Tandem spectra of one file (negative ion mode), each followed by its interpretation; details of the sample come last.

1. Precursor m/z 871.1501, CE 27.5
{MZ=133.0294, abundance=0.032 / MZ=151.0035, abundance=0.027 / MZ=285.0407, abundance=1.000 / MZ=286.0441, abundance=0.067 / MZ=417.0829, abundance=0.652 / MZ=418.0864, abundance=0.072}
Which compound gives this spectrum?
Unknown.

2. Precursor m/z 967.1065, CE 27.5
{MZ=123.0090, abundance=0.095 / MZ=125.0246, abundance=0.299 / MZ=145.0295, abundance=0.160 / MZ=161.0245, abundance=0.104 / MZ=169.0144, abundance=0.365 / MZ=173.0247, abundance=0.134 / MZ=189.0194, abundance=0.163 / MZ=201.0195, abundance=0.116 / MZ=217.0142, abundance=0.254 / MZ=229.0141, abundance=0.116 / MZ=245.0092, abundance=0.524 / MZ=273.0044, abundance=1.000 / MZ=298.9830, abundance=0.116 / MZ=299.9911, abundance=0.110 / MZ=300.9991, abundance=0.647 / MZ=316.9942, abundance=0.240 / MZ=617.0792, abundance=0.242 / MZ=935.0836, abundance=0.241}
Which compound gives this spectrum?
Ion C42H31O27-, likely [M-H]- of C42H32O27; structure open. Likely class: Tannins. (p = 0.97).
Annotated peaks: 935.0836 = C41H27O26- (loss of CH4O); 617.0792 = C27H21O17-; 169.0144 = C7H5O5-; 161.0245 = C9H5O3-; 145.0295 = C9H5O2-; 125.0246 = C6H5O3-

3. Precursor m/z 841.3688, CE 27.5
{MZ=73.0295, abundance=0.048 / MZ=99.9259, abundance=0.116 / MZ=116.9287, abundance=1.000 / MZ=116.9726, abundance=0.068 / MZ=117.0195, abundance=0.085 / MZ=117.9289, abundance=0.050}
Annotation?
No confident match or formula.

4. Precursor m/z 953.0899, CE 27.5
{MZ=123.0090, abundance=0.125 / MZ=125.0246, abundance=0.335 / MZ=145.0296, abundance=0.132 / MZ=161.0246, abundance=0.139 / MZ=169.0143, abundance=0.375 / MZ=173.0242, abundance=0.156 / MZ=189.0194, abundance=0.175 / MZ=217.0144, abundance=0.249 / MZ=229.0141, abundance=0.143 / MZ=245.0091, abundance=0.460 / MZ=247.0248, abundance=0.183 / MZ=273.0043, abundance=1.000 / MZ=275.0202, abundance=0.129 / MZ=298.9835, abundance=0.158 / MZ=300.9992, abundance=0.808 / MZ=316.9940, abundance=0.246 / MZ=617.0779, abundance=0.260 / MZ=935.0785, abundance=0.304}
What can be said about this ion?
Ion C41H29O27-, likely [M-H]- of C41H30O27; structure open. Likely class: Tannins. (p = 0.98).
Annotated peaks: 935.0785 = C41H27O26- (loss of H2O); 617.0779 = C27H21O17-; 275.0202 = C13H7O7-; 247.0248 = C12H7O6-; 169.0143 = C7H5O5-; 161.0246 = C9H5O3-; 145.0296 = C9H5O2-; 125.0246 = C6H5O3-

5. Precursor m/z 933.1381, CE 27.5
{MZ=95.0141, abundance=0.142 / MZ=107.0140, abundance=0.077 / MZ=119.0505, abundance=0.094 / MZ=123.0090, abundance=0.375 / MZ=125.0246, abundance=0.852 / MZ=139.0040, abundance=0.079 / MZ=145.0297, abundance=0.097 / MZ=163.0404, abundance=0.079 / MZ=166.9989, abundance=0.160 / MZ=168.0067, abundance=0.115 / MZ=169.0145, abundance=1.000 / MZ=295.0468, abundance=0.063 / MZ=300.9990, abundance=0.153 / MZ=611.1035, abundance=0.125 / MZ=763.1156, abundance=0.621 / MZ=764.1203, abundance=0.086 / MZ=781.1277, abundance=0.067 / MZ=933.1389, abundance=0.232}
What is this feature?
Composition C43H33O24-; not identified further. (p = 0.99).
Annotated peaks: 933.1389 = C43H33O24- (precursor); 781.1277 = C36H29O20-; 763.1156 = C36H27O19-; 295.0468 = C13H11O8-; 169.0145 = C7H5O5-; 168.0067 = C7H4O5-•; 163.0404 = C9H7O3-; 145.0297 = C9H5O2-; 125.0246 = C6H5O3-; 119.0505 = C8H7O-; 95.0141 = C5H3O2-

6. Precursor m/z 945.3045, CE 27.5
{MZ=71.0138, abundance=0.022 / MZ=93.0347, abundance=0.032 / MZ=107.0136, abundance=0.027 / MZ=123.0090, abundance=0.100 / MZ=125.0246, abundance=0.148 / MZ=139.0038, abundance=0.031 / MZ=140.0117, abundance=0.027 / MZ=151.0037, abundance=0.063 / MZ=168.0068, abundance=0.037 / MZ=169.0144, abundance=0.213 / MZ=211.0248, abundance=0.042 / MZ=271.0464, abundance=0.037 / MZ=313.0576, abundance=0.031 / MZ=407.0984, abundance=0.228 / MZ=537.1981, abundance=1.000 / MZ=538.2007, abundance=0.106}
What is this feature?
Not annotated.

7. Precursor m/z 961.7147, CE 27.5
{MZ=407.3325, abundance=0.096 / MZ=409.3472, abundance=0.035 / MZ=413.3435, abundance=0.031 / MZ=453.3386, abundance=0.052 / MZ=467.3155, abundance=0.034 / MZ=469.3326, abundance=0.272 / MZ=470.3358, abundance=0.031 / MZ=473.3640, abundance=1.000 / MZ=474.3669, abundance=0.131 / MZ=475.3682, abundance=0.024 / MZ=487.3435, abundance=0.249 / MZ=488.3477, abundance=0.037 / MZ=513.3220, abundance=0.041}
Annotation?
No annotation.

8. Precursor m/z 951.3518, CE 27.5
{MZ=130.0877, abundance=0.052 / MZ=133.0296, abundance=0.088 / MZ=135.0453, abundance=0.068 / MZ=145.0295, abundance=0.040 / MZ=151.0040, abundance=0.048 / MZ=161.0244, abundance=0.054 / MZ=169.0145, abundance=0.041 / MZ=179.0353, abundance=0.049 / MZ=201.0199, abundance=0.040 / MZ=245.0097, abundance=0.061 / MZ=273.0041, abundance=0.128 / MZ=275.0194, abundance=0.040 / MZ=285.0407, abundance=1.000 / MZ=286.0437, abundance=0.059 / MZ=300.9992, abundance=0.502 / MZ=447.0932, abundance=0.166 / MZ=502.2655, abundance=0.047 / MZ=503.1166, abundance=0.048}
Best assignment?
No confident match or formula.

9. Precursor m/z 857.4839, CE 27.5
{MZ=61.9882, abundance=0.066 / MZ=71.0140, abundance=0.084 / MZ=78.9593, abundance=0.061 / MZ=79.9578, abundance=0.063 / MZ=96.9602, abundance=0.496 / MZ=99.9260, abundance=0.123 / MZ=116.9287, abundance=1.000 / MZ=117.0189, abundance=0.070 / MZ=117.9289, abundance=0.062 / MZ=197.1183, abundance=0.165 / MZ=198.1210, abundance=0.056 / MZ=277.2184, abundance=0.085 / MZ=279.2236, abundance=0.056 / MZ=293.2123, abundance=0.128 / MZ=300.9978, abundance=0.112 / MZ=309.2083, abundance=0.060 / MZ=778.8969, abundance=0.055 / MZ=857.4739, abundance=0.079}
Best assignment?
Unknown.

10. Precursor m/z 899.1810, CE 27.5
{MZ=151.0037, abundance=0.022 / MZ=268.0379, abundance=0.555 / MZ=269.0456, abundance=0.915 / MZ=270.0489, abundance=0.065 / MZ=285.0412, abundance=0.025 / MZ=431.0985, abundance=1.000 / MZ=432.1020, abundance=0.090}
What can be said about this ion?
Unassigned.

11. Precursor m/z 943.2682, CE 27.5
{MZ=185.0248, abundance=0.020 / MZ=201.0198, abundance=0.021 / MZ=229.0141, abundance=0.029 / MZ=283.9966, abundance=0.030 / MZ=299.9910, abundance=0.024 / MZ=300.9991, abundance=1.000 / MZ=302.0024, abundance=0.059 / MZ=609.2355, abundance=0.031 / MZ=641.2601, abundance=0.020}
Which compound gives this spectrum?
Unassigned.

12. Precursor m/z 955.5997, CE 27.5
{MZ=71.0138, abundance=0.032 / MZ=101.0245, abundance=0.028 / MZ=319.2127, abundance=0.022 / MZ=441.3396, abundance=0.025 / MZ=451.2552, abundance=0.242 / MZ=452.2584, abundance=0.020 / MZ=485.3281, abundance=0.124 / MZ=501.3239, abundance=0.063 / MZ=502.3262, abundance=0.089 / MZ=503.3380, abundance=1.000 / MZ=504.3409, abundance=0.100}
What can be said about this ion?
Unknown.

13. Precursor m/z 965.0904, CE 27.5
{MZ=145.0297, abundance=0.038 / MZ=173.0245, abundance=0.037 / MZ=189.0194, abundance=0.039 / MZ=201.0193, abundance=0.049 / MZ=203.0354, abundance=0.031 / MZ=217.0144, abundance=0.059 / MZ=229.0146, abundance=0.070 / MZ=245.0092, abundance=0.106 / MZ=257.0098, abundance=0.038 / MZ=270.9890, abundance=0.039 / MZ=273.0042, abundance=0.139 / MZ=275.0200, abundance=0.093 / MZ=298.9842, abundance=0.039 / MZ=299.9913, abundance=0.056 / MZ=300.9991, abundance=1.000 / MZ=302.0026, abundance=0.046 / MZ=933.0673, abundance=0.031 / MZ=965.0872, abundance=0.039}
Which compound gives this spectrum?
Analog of Chebulagic acid (O=C(O)CC1C(=O)OC2C3COC(=O)c4cc(O)c(O)c(O)c4-c4c(cc(O)c(O)c4O)C(=O)OC2C(OC(=O)c2cc(O)c(O)c4c2C1C(O)C(=O)O4)C(OC(=O)c1cc(O)c(O)c(O)c1)O3); mass difference +12.0000, +C. So [M-H]- of C42H30O27. The link is tentative.
Annotated peaks: 965.0872 = C42H29O27- (precursor); 275.0200 = C13H7O7-; 203.0354 = C11H7O4-; 145.0297 = C9H5O2-

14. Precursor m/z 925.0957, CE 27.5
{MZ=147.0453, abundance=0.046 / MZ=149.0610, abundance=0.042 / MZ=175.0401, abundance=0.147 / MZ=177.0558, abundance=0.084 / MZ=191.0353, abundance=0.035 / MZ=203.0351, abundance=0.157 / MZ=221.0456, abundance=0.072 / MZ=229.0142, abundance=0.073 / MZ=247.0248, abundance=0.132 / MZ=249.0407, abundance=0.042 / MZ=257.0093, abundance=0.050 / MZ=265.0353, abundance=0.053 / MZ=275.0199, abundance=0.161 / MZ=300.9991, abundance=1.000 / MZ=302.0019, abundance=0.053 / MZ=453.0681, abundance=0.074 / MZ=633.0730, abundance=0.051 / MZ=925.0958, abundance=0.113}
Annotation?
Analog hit: Chebulagic acid | O=C(O)CC1C(=O)OC2C3COC(=O)c4cc(O)c(O)c(O)c4-c4c(cc(O)c(O)c4O)C(=O)OC2C(OC(=O)c2cc(O)c(O)c4c2C1C(O)C(=O)O4)C(OC(=O)c1cc(O)c(O)c(O)c1)O3 | [M-H]- | delta -27.9949 | -CO. Ion C40H29O26-, neutral C40H30O26. The link is tentative.
Annotated peaks: 925.0958 = C40H29O26- (precursor); 275.0199 = C13H7O7-; 265.0353 = C12H9O7-; 249.0407 = C12H9O6-; 247.0248 = C12H7O6-; 221.0456 = C11H9O5-; 203.0351 = C11H7O4-; 191.0353 = C10H7O4-; 177.0558 = C10H9O3-; 175.0401 = C10H7O3-; 149.0610 = C9H9O2-; 147.0453 = C9H7O2-

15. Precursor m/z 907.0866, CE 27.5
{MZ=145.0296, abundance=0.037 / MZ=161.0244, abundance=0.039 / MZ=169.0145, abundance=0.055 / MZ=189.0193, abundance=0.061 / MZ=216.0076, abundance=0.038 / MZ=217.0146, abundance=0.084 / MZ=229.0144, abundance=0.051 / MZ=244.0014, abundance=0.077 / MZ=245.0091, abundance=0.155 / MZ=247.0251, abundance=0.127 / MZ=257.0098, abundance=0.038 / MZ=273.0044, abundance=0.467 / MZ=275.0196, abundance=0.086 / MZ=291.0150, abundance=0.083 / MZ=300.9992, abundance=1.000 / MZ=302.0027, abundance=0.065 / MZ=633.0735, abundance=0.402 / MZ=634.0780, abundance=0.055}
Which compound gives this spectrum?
Composition C40H27O25-; not identified further. Likely class: Tannins. (p = 0.98).
Annotated peaks: 291.0150 = C13H7O8-; 275.0196 = C13H7O7-; 247.0251 = C12H7O6-; 169.0145 = C7H5O5-

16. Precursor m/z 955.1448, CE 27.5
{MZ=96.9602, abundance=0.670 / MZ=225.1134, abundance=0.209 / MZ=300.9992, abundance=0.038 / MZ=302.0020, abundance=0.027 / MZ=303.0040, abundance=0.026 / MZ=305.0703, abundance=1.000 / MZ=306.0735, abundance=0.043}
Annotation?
Unknown.

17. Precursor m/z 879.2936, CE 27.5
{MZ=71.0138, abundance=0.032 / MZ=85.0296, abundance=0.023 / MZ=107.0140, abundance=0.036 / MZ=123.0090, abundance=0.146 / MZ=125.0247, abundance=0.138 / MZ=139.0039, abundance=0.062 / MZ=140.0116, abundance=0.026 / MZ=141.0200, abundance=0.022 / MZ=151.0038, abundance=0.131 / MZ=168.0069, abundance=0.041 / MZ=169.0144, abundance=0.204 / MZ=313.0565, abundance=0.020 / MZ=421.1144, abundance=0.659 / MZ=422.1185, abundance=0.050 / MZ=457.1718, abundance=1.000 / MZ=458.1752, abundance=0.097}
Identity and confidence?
No annotation.

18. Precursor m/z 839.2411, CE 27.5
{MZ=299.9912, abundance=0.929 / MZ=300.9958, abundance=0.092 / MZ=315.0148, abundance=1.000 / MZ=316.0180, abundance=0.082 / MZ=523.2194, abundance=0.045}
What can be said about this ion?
Unknown.

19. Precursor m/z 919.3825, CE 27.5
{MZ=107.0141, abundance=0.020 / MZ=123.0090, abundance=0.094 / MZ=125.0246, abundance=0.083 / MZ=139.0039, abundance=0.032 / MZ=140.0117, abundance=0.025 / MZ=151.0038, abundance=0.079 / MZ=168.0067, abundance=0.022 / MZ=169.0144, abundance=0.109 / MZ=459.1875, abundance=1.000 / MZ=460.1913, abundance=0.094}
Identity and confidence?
No annotation.

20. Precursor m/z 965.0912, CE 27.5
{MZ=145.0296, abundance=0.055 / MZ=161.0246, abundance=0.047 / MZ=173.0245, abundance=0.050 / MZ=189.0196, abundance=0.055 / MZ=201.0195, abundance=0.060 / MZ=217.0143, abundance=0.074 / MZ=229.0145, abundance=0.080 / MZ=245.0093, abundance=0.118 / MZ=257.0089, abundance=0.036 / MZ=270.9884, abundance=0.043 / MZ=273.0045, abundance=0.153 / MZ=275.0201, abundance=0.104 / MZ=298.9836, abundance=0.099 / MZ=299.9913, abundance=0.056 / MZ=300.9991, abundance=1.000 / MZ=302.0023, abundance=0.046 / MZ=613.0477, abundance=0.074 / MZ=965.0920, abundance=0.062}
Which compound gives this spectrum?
Ion C42H29O27-, likely [M-H]- of C42H30O27; structure open. Likely class: Tannins. (p = 0.92).
Annotated peaks: 965.0920 = C42H29O27- (precursor); 613.0477 = C27H17O17-; 275.0201 = C13H7O7-; 161.0246 = C9H5O3-; 145.0296 = C9H5O2-

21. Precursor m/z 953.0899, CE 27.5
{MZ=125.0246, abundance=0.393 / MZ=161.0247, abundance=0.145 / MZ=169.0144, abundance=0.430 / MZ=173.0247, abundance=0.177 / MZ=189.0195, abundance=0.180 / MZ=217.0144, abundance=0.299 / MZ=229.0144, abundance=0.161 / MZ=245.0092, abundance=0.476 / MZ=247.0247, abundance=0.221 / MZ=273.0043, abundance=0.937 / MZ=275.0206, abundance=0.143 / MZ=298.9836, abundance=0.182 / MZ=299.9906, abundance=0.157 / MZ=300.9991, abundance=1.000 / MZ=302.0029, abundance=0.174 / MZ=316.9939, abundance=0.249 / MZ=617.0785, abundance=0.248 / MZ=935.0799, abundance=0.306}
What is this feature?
Ion C41H29O27-, likely [M-H]- of C41H30O27; structure open. Likely class: Tannins. (p = 0.98).
Annotated peaks: 935.0799 = C41H27O26- (loss of H2O); 617.0785 = C27H21O17-; 275.0206 = C13H7O7-; 247.0247 = C12H7O6-; 169.0144 = C7H5O5-; 161.0247 = C9H5O3-; 125.0246 = C6H5O3-

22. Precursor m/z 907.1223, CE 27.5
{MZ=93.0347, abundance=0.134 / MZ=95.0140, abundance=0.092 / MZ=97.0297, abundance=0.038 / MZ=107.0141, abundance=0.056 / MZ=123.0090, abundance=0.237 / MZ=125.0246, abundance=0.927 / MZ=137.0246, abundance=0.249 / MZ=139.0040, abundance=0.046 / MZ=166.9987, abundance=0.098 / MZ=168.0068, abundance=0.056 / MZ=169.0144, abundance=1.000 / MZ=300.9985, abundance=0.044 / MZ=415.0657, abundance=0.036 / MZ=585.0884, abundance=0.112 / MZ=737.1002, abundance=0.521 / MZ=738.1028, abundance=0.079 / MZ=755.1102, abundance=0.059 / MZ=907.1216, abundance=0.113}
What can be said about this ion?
Composition C41H31O24-; not identified further. Likely class: Tannins. (p = 1.00).
Annotated peaks: 907.1216 = C41H31O24- (precursor); 755.1102 = C34H27O20-; 737.1002 = C34H25O19-; 585.0884 = C27H21O15-; 169.0144 = C7H5O5-; 137.0246 = C7H5O3-; 125.0246 = C6H5O3-; 95.0140 = C5H3O2-; 93.0347 = C6H5O-

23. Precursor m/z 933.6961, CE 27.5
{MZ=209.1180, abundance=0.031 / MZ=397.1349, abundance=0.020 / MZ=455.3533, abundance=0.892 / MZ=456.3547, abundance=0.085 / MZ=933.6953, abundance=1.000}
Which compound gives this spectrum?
Unknown.

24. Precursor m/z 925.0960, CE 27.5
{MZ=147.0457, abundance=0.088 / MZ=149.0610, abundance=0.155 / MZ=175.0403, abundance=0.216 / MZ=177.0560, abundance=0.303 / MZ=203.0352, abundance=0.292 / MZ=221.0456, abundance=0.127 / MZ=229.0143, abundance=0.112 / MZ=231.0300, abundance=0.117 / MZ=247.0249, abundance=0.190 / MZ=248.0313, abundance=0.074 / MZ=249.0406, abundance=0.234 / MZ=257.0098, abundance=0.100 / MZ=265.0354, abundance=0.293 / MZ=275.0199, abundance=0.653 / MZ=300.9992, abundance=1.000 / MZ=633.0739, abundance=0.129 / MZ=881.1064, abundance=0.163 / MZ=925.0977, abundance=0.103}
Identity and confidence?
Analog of Chebulagic acid (O=C(O)CC1C(=O)OC2C3COC(=O)c4cc(O)c(O)c(O)c4-c4c(cc(O)c(O)c4O)C(=O)OC2C(OC(=O)c2cc(O)c(O)c4c2C1C(O)C(=O)O4)C(OC(=O)c1cc(O)c(O)c(O)c1)O3); mass difference -27.9949, -CO. Formula C40H30O26, [M-H]-. The formula is firmer than the structure.
Annotated peaks: 925.0977 = C40H29O26- (precursor); 275.0199 = C13H7O7-; 265.0354 = C12H9O7-; 249.0406 = C12H9O6-; 247.0249 = C12H7O6-; 231.0300 = C12H7O5-; 221.0456 = C11H9O5-; 203.0352 = C11H7O4-; 177.0560 = C10H9O3-; 175.0403 = C10H7O3-; 149.0610 = C9H9O2-; 147.0457 = C9H7O2-

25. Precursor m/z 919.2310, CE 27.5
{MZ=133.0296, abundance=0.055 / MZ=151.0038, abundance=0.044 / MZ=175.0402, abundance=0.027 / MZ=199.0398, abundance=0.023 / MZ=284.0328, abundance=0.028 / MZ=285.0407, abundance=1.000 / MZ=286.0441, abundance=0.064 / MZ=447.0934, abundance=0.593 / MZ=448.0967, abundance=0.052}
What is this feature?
Not annotated.

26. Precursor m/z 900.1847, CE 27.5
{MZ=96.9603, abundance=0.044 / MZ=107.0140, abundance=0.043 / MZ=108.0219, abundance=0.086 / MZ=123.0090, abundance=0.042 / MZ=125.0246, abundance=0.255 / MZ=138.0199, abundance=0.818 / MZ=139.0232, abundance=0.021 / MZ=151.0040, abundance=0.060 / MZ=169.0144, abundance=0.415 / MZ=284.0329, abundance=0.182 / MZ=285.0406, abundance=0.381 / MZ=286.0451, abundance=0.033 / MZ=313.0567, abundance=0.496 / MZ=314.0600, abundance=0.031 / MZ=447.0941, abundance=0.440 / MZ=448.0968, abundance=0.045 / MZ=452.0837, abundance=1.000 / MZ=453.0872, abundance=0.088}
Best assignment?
Unknown.

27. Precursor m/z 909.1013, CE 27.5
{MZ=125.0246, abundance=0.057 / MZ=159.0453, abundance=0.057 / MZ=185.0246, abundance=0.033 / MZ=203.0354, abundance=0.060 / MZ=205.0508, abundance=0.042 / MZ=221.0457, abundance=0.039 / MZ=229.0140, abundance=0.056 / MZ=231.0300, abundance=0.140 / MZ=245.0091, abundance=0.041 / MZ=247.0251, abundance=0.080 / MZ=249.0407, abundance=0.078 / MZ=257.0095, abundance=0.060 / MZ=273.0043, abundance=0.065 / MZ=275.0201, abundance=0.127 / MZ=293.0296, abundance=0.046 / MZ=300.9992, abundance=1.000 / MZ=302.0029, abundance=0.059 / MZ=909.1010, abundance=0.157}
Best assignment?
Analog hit: Chebulagic acid | O=C(O)CC1C(=O)OC2C3COC(=O)c4cc(O)c(O)c(O)c4-c4c(cc(O)c(O)c4O)C(=O)OC2C(OC(=O)c2cc(O)c(O)c4c2C1C(O)C(=O)O4)C(OC(=O)c1cc(O)c(O)c(O)c1)O3 | [M-H]- | delta -43.9898 | -CO2. That gives C40H30O25 ([M-H]-). Probably a carboxyl group missing; the site is not known. The scaffold is a hypothesis.
Annotated peaks: 909.1010 = C40H29O25- (precursor); 275.0201 = C13H7O7-; 249.0407 = C12H9O6-; 247.0251 = C12H7O6-; 231.0300 = C12H7O5-; 221.0457 = C11H9O5-; 205.0508 = C11H9O4-; 203.0354 = C11H7O4-; 159.0453 = C10H7O2-; 125.0246 = C6H5O3-

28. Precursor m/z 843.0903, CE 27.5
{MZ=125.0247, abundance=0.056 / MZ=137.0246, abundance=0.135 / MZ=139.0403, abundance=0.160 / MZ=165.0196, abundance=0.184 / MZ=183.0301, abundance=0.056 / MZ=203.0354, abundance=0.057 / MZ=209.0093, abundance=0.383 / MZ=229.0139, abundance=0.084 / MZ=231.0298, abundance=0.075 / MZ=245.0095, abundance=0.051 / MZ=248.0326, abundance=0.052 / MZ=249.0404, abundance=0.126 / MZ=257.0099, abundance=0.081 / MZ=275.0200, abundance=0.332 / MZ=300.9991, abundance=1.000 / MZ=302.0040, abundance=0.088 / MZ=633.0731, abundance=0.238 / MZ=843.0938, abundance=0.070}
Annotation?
Composition C36H27O24-; not identified further. Likely class: Tannins. (p = 0.99).
Annotated peaks: 843.0938 = C36H27O24- (precursor); 633.0731 = C27H21O18-; 275.0200 = C13H7O7-; 249.0404 = C12H9O6-; 231.0298 = C12H7O5-; 209.0093 = C9H5O6-; 203.0354 = C11H7O4-; 183.0301 = C8H7O5-; 165.0196 = C8H5O4-; 139.0403 = C7H7O3-; 137.0246 = C7H5O3-; 125.0247 = C6H5O3-

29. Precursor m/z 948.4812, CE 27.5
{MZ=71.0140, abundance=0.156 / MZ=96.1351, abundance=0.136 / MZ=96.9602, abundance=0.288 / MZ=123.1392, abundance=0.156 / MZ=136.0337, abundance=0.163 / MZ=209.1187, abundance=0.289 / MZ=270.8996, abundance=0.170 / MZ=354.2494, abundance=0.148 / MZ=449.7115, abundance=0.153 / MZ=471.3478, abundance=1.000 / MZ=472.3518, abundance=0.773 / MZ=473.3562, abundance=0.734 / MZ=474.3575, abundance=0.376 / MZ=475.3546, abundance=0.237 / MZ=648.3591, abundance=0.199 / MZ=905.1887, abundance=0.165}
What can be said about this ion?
Unknown.

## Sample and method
Source given for the study: Punica granatum
Instrument: Q Exactive
Project: Reference metabolome of Punica granatum, several tissues, redundant spectra removed
